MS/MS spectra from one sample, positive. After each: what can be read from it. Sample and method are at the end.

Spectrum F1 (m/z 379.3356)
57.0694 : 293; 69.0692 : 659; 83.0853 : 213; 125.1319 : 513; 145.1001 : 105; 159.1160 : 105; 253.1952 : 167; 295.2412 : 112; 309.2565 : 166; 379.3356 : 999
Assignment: Ion formula C28H43+; adduct and structure open. Likely class: Steroids and steroid derivatives. (p = 1.00). Retention time: 12.1 min.
Assigned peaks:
- 57.0694 = C4H9+
- 69.0692 = C5H9+
- 83.0853 = C6H11+
- 125.1319 = C9H17+
- 145.1001 = C11H13+
- 159.1160 = C12H15+
- 253.1952 = C19H25+
- 295.2412 = C22H31+ (loss of C6H12)
- 309.2565 = C23H33+ (loss of C5H10)
- 379.3356 = C28H43+ (precursor)
Chance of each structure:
- 26% Ergosterol, CC(C)C(C)C=CC(C)C1CCC2C3=CC=C4CC(O)CCC4(C)C3CCC21C as [M+H-H2O]+
- 8% CC(C)C(C)C=CC(C)C1CCC2C3C(O)C=C4CC(O)CCC4(C)C3CCC12C as [M+H-2H2O]+
- 4% CC1=C(C=CC2=CCCC3(C)C2CCC3C(C)C=CC(C)C(C)C)CC(O)CC1 as [M+H-H2O]+
- 3% ergosta-7,22-diene-3beta,6beta-diol, CC(C)C(C)C=CC(C)C1CCC2C3=CC(O)C4CC(O)CCC4(C)C3CCC21C as [M+H-2H2O]+
- 59% none of these

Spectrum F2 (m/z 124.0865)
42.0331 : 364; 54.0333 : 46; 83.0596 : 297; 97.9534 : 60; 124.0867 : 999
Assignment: Ion formula C6H10N3+; adduct and structure open. (p = 1.00). Retention time: 11.6 min.
Assigned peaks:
- 42.0331 = C2H4N+ (loss of C4H6N2)
- 54.0333 = C3H4N+ (loss of C3H6N2)
- 83.0596 = C4H7N2+ (loss of C2H3N)
- 124.0867 = C6H10N3+ (precursor)

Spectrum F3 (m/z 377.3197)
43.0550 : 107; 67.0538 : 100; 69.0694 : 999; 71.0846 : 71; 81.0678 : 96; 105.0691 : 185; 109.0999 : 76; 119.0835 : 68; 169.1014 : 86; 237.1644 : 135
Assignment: Ion formula C28H41+; adduct and structure open. (p = 0.96). Retention time: 11.9 min.
Assigned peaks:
- 43.0550 = C3H7+
- 67.0538 = C5H7+
- 69.0694 = C5H9+
- 71.0846 = C5H11+
- 105.0691 = C8H9+
- 109.0999 = C8H13+
- 169.1014 = C13H13+
- 237.1644 = C18H21+

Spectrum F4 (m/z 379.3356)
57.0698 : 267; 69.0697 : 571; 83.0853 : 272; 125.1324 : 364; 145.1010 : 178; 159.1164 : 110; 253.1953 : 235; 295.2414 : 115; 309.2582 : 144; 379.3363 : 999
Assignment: Ion formula C28H43+; adduct and structure open. (p = 1.00). Retention time: 12.0 min.
Assigned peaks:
- 57.0698 = C4H9+
- 69.0697 = C5H9+
- 83.0853 = C6H11+
- 125.1324 = C9H17+
- 145.1010 = C11H13+
- 159.1164 = C12H15+
- 253.1953 = C19H25+
- 295.2414 = C22H31+ (loss of C6H12)
- 309.2582 = C23H33+ (loss of C5H10)
- 379.3363 = C28H43+ (precursor)
Chance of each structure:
- 26% Ergosterol, CC(C)C(C)C=CC(C)C1CCC2C3=CC=C4CC(O)CCC4(C)C3CCC21C as [M+H-H2O]+
- 8% CC(C)C(C)C=CC(C)C1CCC2C3C(O)C=C4CC(O)CCC4(C)C3CCC12C as [M+H-2H2O]+
- 4% CC1=C(C=CC2=CCCC3(C)C2CCC3C(C)C=CC(C)C(C)C)CC(O)CC1 as [M+H-H2O]+
- 3% ergosta-7,22-diene-3beta,6beta-diol, CC(C)C(C)C=CC(C)C1CCC2C3=CC(O)C4CC(O)CCC4(C)C3CCC21C as [M+H-2H2O]+
- 59% none of these

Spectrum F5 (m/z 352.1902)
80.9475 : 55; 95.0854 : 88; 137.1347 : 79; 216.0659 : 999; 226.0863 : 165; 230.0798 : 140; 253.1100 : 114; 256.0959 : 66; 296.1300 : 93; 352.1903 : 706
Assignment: Ion formula C22H26NO3+; adduct and structure open. (p = 0.99). Retention time: 11.8 min.
Assigned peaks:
- 95.0854 = C7H11+
- 216.0659 = C12H10NO3+
- 226.0863 = C14H12NO2+
- 230.0798 = C13H12NO3+
- 253.1100 = C16H15NO2+•
- 256.0959 = C15H14NO3+ (loss of C7H12)
- 352.1903 = C22H26NO3+ (precursor)

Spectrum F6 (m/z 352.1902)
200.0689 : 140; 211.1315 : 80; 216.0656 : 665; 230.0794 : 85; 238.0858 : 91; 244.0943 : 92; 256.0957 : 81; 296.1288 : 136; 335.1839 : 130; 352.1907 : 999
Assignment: Ion formula C22H26NO3+; adduct and structure open. (p = 0.99). Retention time: 11.8 min.
Assigned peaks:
- 200.0689 = C12H10NO2+
- 211.1315 = C12H19O3+
- 216.0656 = C12H10NO3+
- 230.0794 = C13H12NO3+
- 238.0858 = C15H12NO2+
- 256.0957 = C15H14NO3+ (loss of C7H12)
- 296.1288 = C18H18NO3+ (loss of C4H8)
- 352.1907 = C22H26NO3+ (precursor)

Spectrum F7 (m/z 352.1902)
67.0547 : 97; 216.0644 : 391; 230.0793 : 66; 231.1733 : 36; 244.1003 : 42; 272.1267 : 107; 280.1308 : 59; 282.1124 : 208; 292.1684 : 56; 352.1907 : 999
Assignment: Ion formula C22H26NO3+; adduct and structure open. (p = 0.90). Retention time: 11.4 min.
Assigned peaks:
- 67.0547 = C5H7+
- 216.0644 = C12H10NO3+
- 230.0793 = C13H12NO3+
- 231.1733 = C16H23O+
- 272.1267 = C16H18NO3+ (loss of C6H8)
- 280.1308 = C18H18NO2+ (loss of C4H8O)
- 282.1124 = C17H16NO3+ (loss of C5H10)
- 292.1684 = C20H22NO+ (loss of C2H4O2)
- 352.1907 = C22H26NO3+ (precursor)

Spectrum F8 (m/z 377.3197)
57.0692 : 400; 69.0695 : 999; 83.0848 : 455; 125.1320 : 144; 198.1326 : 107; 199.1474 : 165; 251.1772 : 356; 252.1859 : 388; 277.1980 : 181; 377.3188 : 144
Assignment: Ion formula C28H41+; adduct and structure open. (p = 0.99). Retention time: 11.5 min.
Assigned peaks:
- 57.0692 = C4H9+
- 69.0695 = C5H9+
- 83.0848 = C6H11+
- 125.1320 = C9H17+
- 199.1474 = C15H19+
- 252.1859 = C19H24+•
- 377.3188 = C28H41+ (precursor)
Chance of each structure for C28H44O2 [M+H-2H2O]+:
- 9% CC(C)C(C)C=CC(C)C1CC=C2C3=C(CCC21C)C1(C)CCC(O)CC1(O)CC3 (in silico)
- 7% 5,6-Epoxyergosterol, CC(C)C(C)C=CC(C)C1CCC2C3=CC4OC45CC(O)CCC5(C)C3CCC21C
- 3% CC(C)C(C)C=CC(C)C1CCC2C3=CC(O)C4CC(O)CCC4(C)C3=CCC21C (in silico)
- 81% none of these

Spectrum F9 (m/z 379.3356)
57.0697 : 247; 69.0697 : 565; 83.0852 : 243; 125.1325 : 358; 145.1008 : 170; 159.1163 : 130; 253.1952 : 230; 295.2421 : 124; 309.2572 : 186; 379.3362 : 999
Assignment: Ion formula C28H43+; adduct and structure open. Likely class: Steroids and steroid derivatives. (p = 1.00). Retention time: 12.0 min.
Assigned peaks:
- 57.0697 = C4H9+
- 69.0697 = C5H9+
- 83.0852 = C6H11+
- 125.1325 = C9H17+
- 145.1008 = C11H13+
- 159.1163 = C12H15+
- 253.1952 = C19H25+
- 295.2421 = C22H31+ (loss of C6H12)
- 309.2572 = C23H33+ (loss of C5H10)
- 379.3362 = C28H43+ (precursor)
Chance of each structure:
- 26% Ergosterol, CC(C)C(C)C=CC(C)C1CCC2C3=CC=C4CC(O)CCC4(C)C3CCC21C as [M+H-H2O]+
- 8% CC(C)C(C)C=CC(C)C1CCC2C3C(O)C=C4CC(O)CCC4(C)C3CCC12C as [M+H-2H2O]+
- 4% CC1=C(C=CC2=CCCC3(C)C2CCC3C(C)C=CC(C)C(C)C)CC(O)CC1 as [M+H-H2O]+
- 3% ergosta-7,22-diene-3beta,6beta-diol, CC(C)C(C)C=CC(C)C1CCC2C3=CC(O)C4CC(O)CCC4(C)C3CCC21C as [M+H-2H2O]+
- 59% none of these

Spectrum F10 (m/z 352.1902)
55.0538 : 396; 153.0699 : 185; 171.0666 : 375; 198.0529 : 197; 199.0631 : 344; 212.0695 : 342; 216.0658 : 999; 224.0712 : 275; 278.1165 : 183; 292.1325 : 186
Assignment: Ion formula probably C22H26NO3+. (p = 0.81). Retention time: 11.8 min.
Assigned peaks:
- 55.0538 = C4H7+
- 153.0699 = C12H9+
- 171.0666 = C11H9NO+•
- 199.0631 = C12H9NO2+•
- 212.0695 = C13H10NO2+
- 216.0658 = C12H10NO3+
- 224.0712 = C14H10NO2+
- 278.1165 = C18H16NO2+ (loss of C4H10O)
- 292.1325 = C19H18NO2+ (loss of C3H8O)

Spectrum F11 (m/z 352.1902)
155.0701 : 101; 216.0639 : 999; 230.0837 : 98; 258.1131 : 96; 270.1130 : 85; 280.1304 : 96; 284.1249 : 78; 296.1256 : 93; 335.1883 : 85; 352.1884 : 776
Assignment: Ion formula C22H26NO3+; adduct and structure open. (p = 0.99). Retention time: 11.5 min.
Assigned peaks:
- 155.0701 = C8H11O3+
- 216.0639 = C12H10NO3+
- 258.1131 = C15H16NO3+ (loss of C7H10)
- 270.1130 = C16H16NO3+ (loss of C6H10)
- 296.1256 = C18H18NO3+ (loss of C4H8)
- 352.1884 = C22H26NO3+ (precursor)

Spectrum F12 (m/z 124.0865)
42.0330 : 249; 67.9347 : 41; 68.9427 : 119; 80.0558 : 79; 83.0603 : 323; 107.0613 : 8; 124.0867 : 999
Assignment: Ion formula C6H10N3+; adduct and structure open. (p = 1.00). Retention time: 12.1 min.
Assigned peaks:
- 42.0330 = C2H4N+ (loss of C4H6N2)
- 83.0603 = C4H7N2+ (loss of C2H3N)
- 124.0867 = C6H10N3+ (precursor)

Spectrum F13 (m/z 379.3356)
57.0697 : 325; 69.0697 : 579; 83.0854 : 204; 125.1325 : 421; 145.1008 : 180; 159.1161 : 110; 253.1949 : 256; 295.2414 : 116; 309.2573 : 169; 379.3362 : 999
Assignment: Ion formula C28H43+; adduct and structure open. Likely class: Steroids and steroid derivatives. (p = 1.00). Retention time: 12.0 min.
Assigned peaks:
- 57.0697 = C4H9+
- 69.0697 = C5H9+
- 83.0854 = C6H11+
- 125.1325 = C9H17+
- 145.1008 = C11H13+
- 159.1161 = C12H15+
- 253.1949 = C19H25+
- 295.2414 = C22H31+ (loss of C6H12)
- 309.2573 = C23H33+ (loss of C5H10)
- 379.3362 = C28H43+ (precursor)
Chance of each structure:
- 26% Ergosterol, CC(C)C(C)C=CC(C)C1CCC2C3=CC=C4CC(O)CCC4(C)C3CCC21C as [M+H-H2O]+
- 8% CC(C)C(C)C=CC(C)C1CCC2C3C(O)C=C4CC(O)CCC4(C)C3CCC12C as [M+H-2H2O]+
- 4% CC1=C(C=CC2=CCCC3(C)C2CCC3C(C)C=CC(C)C(C)C)CC(O)CC1 as [M+H-H2O]+
- 3% ergosta-7,22-diene-3beta,6beta-diol, CC(C)C(C)C=CC(C)C1CCC2C3=CC(O)C4CC(O)CCC4(C)C3CCC21C as [M+H-2H2O]+
- 59% none of these

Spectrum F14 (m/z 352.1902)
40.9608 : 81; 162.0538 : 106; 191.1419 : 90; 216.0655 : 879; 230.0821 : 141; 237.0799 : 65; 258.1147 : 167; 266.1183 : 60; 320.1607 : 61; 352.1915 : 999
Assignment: Ion formula C22H26NO3+; adduct and structure open. (p = 0.99). Retention time: 11.8 min.
Assigned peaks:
- 162.0538 = C9H8NO2+
- 191.1419 = C13H19O+
- 216.0655 = C12H10NO3+
- 266.1183 = C17H16NO2+ (loss of C5H10O)
- 352.1915 = C22H26NO3+ (precursor)

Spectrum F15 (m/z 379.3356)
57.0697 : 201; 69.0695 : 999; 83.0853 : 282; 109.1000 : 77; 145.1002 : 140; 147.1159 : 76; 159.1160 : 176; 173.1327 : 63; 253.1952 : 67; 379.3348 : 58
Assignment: Ion formula C28H43+; adduct and structure open. Likely class: Steroids and steroid derivatives. (p = 1.00). Retention time: 12.1 min.
Assigned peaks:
- 57.0697 = C4H9+
- 69.0695 = C5H9+
- 83.0853 = C6H11+
- 109.1000 = C8H13+
- 145.1002 = C11H13+
- 147.1159 = C11H15+
- 159.1160 = C12H15+
- 173.1327 = C13H17+
- 253.1952 = C19H25+
- 379.3348 = C28H43+ (precursor)
Chance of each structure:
- 26% Ergosterol, CC(C)C(C)C=CC(C)C1CCC2C3=CC=C4CC(O)CCC4(C)C3CCC21C as [M+H-H2O]+
- 8% CC(C)C(C)C=CC(C)C1CCC2C3C(O)C=C4CC(O)CCC4(C)C3CCC12C as [M+H-2H2O]+
- 4% CC1=C(C=CC2=CCCC3(C)C2CCC3C(C)C=CC(C)C(C)C)CC(O)CC1 as [M+H-H2O]+
- 3% ergosta-7,22-diene-3beta,6beta-diol, CC(C)C(C)C=CC(C)C1CCC2C3=CC(O)C4CC(O)CCC4(C)C3CCC21C as [M+H-2H2O]+
- 59% none of these

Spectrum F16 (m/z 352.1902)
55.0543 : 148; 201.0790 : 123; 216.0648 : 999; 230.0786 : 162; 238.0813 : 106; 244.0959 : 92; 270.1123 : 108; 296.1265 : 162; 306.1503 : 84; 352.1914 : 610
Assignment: Ion formula C22H26NO3+; adduct and structure open. (p = 0.99). Retention time: 11.9 min.
Assigned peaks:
- 55.0543 = C4H7+
- 201.0790 = C12H11NO2+•
- 216.0648 = C12H10NO3+
- 244.0959 = C14H14NO3+
- 270.1123 = C16H16NO3+ (loss of C6H10)
- 296.1265 = C18H18NO3+ (loss of C4H8)
- 352.1914 = C22H26NO3+ (precursor)

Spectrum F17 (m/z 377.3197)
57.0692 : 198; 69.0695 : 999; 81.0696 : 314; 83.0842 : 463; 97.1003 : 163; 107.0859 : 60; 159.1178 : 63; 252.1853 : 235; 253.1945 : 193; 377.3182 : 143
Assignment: Ion formula C28H41+; adduct and structure open. Likely class: Steroids and steroid derivatives. (p = 0.99). Retention time: 11.7 min.
Assigned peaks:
- 57.0692 = C4H9+
- 69.0695 = C5H9+
- 81.0696 = C6H9+
- 97.1003 = C7H13+
- 107.0859 = C8H11+
- 252.1853 = C19H24+•
- 253.1945 = C19H25+
- 377.3182 = C28H41+ (precursor)
Chance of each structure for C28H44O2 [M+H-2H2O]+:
- 9% CC(C)C(C)C=CC(C)C1CC=C2C3=C(CCC21C)C1(C)CCC(O)CC1(O)CC3 (in silico)
- 7% 5,6-Epoxyergosterol, CC(C)C(C)C=CC(C)C1CCC2C3=CC4OC45CC(O)CCC5(C)C3CCC21C
- 3% CC(C)C(C)C=CC(C)C1CCC2C3=CC(O)C4CC(O)CCC4(C)C3=CCC21C (in silico)
- 81% none of these

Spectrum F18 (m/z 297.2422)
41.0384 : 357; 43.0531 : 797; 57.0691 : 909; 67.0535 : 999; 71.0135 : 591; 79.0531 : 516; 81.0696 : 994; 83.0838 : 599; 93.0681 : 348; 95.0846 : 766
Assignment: Ion formula C18H33O3+; adduct and structure open. (p = 0.99). Retention time: 11.6 min.
Assigned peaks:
- 41.0384 = C3H5+
- 43.0531 = C3H7+
- 57.0691 = C4H9+
- 67.0535 = C5H7+
- 71.0135 = C3H3O2+
- 79.0531 = C6H7+
- 81.0696 = C6H9+
- 95.0846 = C7H11+

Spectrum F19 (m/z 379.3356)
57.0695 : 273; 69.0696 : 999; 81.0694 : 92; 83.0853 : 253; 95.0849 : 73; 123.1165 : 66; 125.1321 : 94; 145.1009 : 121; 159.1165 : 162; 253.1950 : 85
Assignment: Ion formula C28H43+; adduct and structure open. Likely class: Steroids and steroid derivatives. (p = 1.00). Retention time: 12.0 min.
Assigned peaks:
- 57.0695 = C4H9+
- 69.0696 = C5H9+
- 81.0694 = C6H9+
- 83.0853 = C6H11+
- 95.0849 = C7H11+
- 123.1165 = C9H15+
- 125.1321 = C9H17+
- 145.1009 = C11H13+
- 159.1165 = C12H15+
- 253.1950 = C19H25+
Chance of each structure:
- 26% Ergosterol, CC(C)C(C)C=CC(C)C1CCC2C3=CC=C4CC(O)CCC4(C)C3CCC21C as [M+H-H2O]+
- 8% CC(C)C(C)C=CC(C)C1CCC2C3C(O)C=C4CC(O)CCC4(C)C3CCC12C as [M+H-2H2O]+
- 4% CC1=C(C=CC2=CCCC3(C)C2CCC3C(C)C=CC(C)C(C)C)CC(O)CC1 as [M+H-H2O]+
- 3% ergosta-7,22-diene-3beta,6beta-diol, CC(C)C(C)C=CC(C)C1CCC2C3=CC(O)C4CC(O)CCC4(C)C3CCC21C as [M+H-2H2O]+
- 59% none of these

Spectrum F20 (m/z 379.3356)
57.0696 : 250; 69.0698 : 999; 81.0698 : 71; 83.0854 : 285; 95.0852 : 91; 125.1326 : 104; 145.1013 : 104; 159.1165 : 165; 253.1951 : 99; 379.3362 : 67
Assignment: Ion formula C28H43+; adduct and structure open. Likely class: Steroids and steroid derivatives. (p = 1.00). Retention time: 12.0 min.
Assigned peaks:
- 57.0696 = C4H9+
- 69.0698 = C5H9+
- 81.0698 = C6H9+
- 83.0854 = C6H11+
- 95.0852 = C7H11+
- 125.1326 = C9H17+
- 145.1013 = C11H13+
- 159.1165 = C12H15+
- 253.1951 = C19H25+
- 379.3362 = C28H43+ (precursor)
Chance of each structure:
- 26% Ergosterol, CC(C)C(C)C=CC(C)C1CCC2C3=CC=C4CC(O)CCC4(C)C3CCC21C as [M+H-H2O]+
- 8% CC(C)C(C)C=CC(C)C1CCC2C3C(O)C=C4CC(O)CCC4(C)C3CCC12C as [M+H-2H2O]+
- 4% CC1=C(C=CC2=CCCC3(C)C2CCC3C(C)C=CC(C)C(C)C)CC(O)CC1 as [M+H-H2O]+
- 3% ergosta-7,22-diene-3beta,6beta-diol, CC(C)C(C)C=CC(C)C1CCC2C3=CC(O)C4CC(O)CCC4(C)C3CCC21C as [M+H-2H2O]+
- 59% none of these

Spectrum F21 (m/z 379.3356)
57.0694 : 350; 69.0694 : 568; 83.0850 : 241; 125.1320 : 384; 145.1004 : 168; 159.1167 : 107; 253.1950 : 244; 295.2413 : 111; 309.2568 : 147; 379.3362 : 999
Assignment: Ion formula C28H43+; adduct and structure open. Likely class: Steroids and steroid derivatives. (p = 1.00). Retention time: 12.0 min.
Assigned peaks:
- 57.0694 = C4H9+
- 69.0694 = C5H9+
- 83.0850 = C6H11+
- 125.1320 = C9H17+
- 145.1004 = C11H13+
- 159.1167 = C12H15+
- 253.1950 = C19H25+
- 295.2413 = C22H31+ (loss of C6H12)
- 309.2568 = C23H33+ (loss of C5H10)
- 379.3362 = C28H43+ (precursor)
Chance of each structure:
- 26% Ergosterol, CC(C)C(C)C=CC(C)C1CCC2C3=CC=C4CC(O)CCC4(C)C3CCC21C as [M+H-H2O]+
- 8% CC(C)C(C)C=CC(C)C1CCC2C3C(O)C=C4CC(O)CCC4(C)C3CCC12C as [M+H-2H2O]+
- 4% CC1=C(C=CC2=CCCC3(C)C2CCC3C(C)C=CC(C)C(C)C)CC(O)CC1 as [M+H-H2O]+
- 3% ergosta-7,22-diene-3beta,6beta-diol, CC(C)C(C)C=CC(C)C1CCC2C3=CC(O)C4CC(O)CCC4(C)C3CCC21C as [M+H-2H2O]+
- 59% none of these

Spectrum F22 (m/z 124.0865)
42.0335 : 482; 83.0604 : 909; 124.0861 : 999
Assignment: Ion formula C6H10N3+; adduct and structure open. Likely class: Organonitrogen compounds. (p = 1.00). Retention time: 11.7 min.
Assigned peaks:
- 42.0335 = C2H4N+ (loss of C4H6N2)
- 83.0604 = C4H7N2+ (loss of C2H3N)
- 124.0861 = C6H10N3+ (precursor)

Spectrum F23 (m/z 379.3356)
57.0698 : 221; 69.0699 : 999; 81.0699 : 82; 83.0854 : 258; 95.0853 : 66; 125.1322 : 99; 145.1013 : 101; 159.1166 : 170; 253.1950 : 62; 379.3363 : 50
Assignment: Ion formula C28H43+; adduct and structure open. Likely class: Steroids and steroid derivatives. (p = 1.00). Retention time: 12.0 min.
Assigned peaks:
- 57.0698 = C4H9+
- 69.0699 = C5H9+
- 81.0699 = C6H9+
- 83.0854 = C6H11+
- 95.0853 = C7H11+
- 125.1322 = C9H17+
- 145.1013 = C11H13+
- 159.1166 = C12H15+
- 253.1950 = C19H25+
- 379.3363 = C28H43+ (precursor)
Chance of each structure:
- 26% Ergosterol, CC(C)C(C)C=CC(C)C1CCC2C3=CC=C4CC(O)CCC4(C)C3CCC21C as [M+H-H2O]+
- 8% CC(C)C(C)C=CC(C)C1CCC2C3C(O)C=C4CC(O)CCC4(C)C3CCC12C as [M+H-2H2O]+
- 4% CC1=C(C=CC2=CCCC3(C)C2CCC3C(C)C=CC(C)C(C)C)CC(O)CC1 as [M+H-H2O]+
- 3% ergosta-7,22-diene-3beta,6beta-diol, CC(C)C(C)C=CC(C)C1CCC2C3=CC(O)C4CC(O)CCC4(C)C3CCC21C as [M+H-2H2O]+
- 59% none of these

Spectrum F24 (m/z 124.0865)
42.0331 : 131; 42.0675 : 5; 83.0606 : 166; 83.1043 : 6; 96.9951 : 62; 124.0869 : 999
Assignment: Ion formula C6H10N3+; adduct and structure open. (p = 1.00). Retention time: 11.7 min.
Assigned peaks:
- 42.0331 = C2H4N+ (loss of C4H6N2)
- 83.0606 = C4H7N2+ (loss of C2H3N)
- 124.0869 = C6H10N3+ (precursor)

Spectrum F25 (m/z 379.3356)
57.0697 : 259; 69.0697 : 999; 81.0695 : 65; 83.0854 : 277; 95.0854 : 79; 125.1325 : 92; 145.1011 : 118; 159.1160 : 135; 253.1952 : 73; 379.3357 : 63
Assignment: Ion formula C28H43+; adduct and structure open. (p = 1.00). Retention time: 12.0 min.
Assigned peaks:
- 57.0697 = C4H9+
- 69.0697 = C5H9+
- 81.0695 = C6H9+
- 83.0854 = C6H11+
- 95.0854 = C7H11+
- 125.1325 = C9H17+
- 145.1011 = C11H13+
- 159.1160 = C12H15+
- 253.1952 = C19H25+
- 379.3357 = C28H43+ (precursor)
Chance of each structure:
- 26% Ergosterol, CC(C)C(C)C=CC(C)C1CCC2C3=CC=C4CC(O)CCC4(C)C3CCC21C as [M+H-H2O]+
- 8% CC(C)C(C)C=CC(C)C1CCC2C3C(O)C=C4CC(O)CCC4(C)C3CCC12C as [M+H-2H2O]+
- 4% CC1=C(C=CC2=CCCC3(C)C2CCC3C(C)C=CC(C)C(C)C)CC(O)CC1 as [M+H-H2O]+
- 3% ergosta-7,22-diene-3beta,6beta-diol, CC(C)C(C)C=CC(C)C1CCC2C3=CC(O)C4CC(O)CCC4(C)C3CCC21C as [M+H-2H2O]+
- 59% none of these

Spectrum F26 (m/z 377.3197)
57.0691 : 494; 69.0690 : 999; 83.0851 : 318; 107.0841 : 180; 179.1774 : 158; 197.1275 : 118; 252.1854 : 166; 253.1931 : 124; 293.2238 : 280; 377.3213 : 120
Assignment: Ion formula C28H41+; adduct and structure open. (p = 1.00). Retention time: 11.7 min.
Assigned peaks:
- 57.0691 = C4H9+
- 69.0690 = C5H9+
- 83.0851 = C6H11+
- 252.1854 = C19H24+•
- 253.1931 = C19H25+
- 377.3213 = C28H41+ (precursor)

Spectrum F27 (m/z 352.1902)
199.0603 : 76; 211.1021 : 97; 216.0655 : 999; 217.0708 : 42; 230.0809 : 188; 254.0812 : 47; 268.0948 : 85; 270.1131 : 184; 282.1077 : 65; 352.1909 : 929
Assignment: Ion formula C22H26NO3+; adduct and structure open. (p = 0.99). Retention time: 11.7 min.
Assigned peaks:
- 216.0655 = C12H10NO3+
- 230.0809 = C13H12NO3+
- 254.0812 = C15H12NO3+ (loss of C7H14)
- 268.0948 = C16H14NO3+ (loss of C6H12)
- 270.1131 = C16H16NO3+ (loss of C6H10)
- 352.1909 = C22H26NO3+ (precursor)

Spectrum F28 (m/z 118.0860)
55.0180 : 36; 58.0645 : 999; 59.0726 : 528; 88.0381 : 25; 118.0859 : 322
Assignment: Ion formula C5H12NO2+; adduct and structure open. (p = 1.00). Retention time: 11.8 min.
Assigned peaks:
- 58.0645 = C3H8N+ (loss of C2H4O2)
- 118.0859 = C5H12NO2+ (precursor)

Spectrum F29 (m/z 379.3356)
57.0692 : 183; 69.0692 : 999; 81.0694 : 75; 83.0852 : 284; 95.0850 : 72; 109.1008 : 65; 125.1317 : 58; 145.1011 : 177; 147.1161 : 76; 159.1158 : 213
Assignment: Ion formula C28H43+; adduct and structure open. Likely class: Steroids and steroid derivatives. (p = 1.00). Retention time: 12.1 min.
Assigned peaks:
- 57.0692 = C4H9+
- 69.0692 = C5H9+
- 81.0694 = C6H9+
- 83.0852 = C6H11+
- 95.0850 = C7H11+
- 109.1008 = C8H13+
- 125.1317 = C9H17+
- 145.1011 = C11H13+
- 147.1161 = C11H15+
- 159.1158 = C12H15+
Chance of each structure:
- 26% Ergosterol, CC(C)C(C)C=CC(C)C1CCC2C3=CC=C4CC(O)CCC4(C)C3CCC21C as [M+H-H2O]+
- 8% CC(C)C(C)C=CC(C)C1CCC2C3C(O)C=C4CC(O)CCC4(C)C3CCC12C as [M+H-2H2O]+
- 4% CC1=C(C=CC2=CCCC3(C)C2CCC3C(C)C=CC(C)C(C)C)CC(O)CC1 as [M+H-H2O]+
- 3% ergosta-7,22-diene-3beta,6beta-diol, CC(C)C(C)C=CC(C)C1CCC2C3=CC(O)C4CC(O)CCC4(C)C3CCC21C as [M+H-2H2O]+
- 59% none of these

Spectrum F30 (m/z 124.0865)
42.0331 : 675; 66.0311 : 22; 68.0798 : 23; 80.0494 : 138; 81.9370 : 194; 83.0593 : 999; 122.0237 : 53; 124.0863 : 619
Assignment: Ion formula C6H10N3+; adduct and structure open. (p = 1.00). Retention time: 11.5 min.
Assigned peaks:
- 42.0331 = C2H4N+ (loss of C4H6N2)
- 80.0494 = C5H6N+ (loss of CH4N2)
- 83.0593 = C4H7N2+ (loss of C2H3N)
- 124.0863 = C6H10N3+ (precursor)

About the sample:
Source: Aspergillus section Flavi
Instrument: Agilent Quadrupole Time-of-Flight LC/MS
Preparation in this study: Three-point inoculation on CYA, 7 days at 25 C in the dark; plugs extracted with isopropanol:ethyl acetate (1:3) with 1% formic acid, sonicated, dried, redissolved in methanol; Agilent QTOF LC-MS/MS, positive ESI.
Time: 7 days
Material: agar culture plugs
Extract: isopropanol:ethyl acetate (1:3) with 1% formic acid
Medium: Czapek yeast agar (CYA)
Data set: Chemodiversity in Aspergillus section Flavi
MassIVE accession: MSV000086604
